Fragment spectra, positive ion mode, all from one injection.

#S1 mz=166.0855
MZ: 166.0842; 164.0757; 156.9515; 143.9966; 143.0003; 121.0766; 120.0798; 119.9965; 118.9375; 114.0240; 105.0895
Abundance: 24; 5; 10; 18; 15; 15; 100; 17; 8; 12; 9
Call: C9H12NO2+; most likely C9H11NO2 as [M+H]+. No structure assigned. Estimated probability 0.97. Eluted at 0.7 min.
Annotated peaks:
  120.0798: C8H10N+
  166.0842: precursor
Chance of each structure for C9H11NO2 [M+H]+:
  Phenylalanine, NC(Cc1ccccc1)C(=O)O, p=0.18
  none of these, p=0.82

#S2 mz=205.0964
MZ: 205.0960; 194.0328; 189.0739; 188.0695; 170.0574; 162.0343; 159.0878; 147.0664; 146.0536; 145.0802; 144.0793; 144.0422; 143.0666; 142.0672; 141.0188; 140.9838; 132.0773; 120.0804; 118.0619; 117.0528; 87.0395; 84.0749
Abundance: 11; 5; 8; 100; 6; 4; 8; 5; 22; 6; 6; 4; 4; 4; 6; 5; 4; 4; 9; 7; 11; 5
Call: Tryptophan, NC(Cc1c[nH]c2ccccc12)C(=O)O; C11H12N2O2, [M+H]+. No standard was run. Estimated probability 0.90. Eluted at 1.3 min.
Annotated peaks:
  144.0793: C10H10N+
  188.0695: C11H10NO2+
  205.0960: precursor
Chance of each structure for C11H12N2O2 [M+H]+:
  Tryptophan, NC(Cc1c[nH]c2ccccc12)C(=O)O, p=0.90
  none of these, p=0.10

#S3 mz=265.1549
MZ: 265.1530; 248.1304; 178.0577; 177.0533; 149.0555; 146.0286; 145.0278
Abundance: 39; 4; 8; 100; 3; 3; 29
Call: Feruloylputrescine, COc1cc(C=CC(=O)NCCCCN)ccc1O; C14H20N2O3, [M+H]+. No standard was run. Estimated probability 0.99. Eluted at 1.5 min.
Annotated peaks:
  145.0278: C9H5O2+
  177.0533: C10H9O3+ feruloyl acylium
  265.1530: precursor
Chance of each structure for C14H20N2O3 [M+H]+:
  Feruloylputrescine, COc1cc(C=CC(=O)NCCCCN)ccc1O, p=0.99
  none of these, p=0.01

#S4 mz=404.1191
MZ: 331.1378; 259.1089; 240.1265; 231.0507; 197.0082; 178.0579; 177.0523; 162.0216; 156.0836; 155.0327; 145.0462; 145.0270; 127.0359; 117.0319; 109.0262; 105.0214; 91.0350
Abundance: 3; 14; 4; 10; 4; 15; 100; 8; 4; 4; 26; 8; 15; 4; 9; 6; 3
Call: Composition C16H22NO11+; not identified further. This ion alone may not settle the call. Estimated probability 0.91. Eluted at 1.6 min.
Annotated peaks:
  145.0270: C9H5O2+
  177.0523: C10H9O3+
  231.0507: C9H11O7+

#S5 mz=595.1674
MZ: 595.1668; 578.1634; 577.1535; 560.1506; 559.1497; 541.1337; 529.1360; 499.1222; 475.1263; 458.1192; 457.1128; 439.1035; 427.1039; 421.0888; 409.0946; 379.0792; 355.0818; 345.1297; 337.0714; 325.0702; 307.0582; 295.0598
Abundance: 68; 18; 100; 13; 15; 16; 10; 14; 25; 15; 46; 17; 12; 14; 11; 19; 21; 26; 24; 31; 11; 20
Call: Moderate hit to Vicenin 2, O=c1cc(-c2ccc(O)cc2)oc2c(C3OC(CO)C(O)C(O)C3O)c(O)c(C3OC(CO)C(O)C(O)C3O)c(O)c12; C27H30O15 as [M+H]+. The formula is firmer than the structure. Eluted at 1.8 min.
Annotated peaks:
  295.0598: C17H11O5+
  307.0582: C18H11O5+
  325.0702: C18H13O6+
  337.0714: C19H13O6+
  355.0818: C19H15O7+
  409.0946: C15H21O13+
  439.1035: C16H23O14+
  475.1263: C23H23O11+
  499.1222: C25H23O11+
  529.1360: C26H25O12+
  541.1337: C27H25O12+
  577.1535: C27H29O14+
  595.1668: precursor

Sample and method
Source: Citrus sinensis
Mass spectrometer: maXis 4G
Study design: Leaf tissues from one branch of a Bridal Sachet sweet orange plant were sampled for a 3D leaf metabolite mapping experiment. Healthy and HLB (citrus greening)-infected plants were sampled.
Extract: ethanol (100%)
Material: leaf
Title: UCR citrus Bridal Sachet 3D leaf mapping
Keywords: citrus, orange, HLB, greening, leaf
Repository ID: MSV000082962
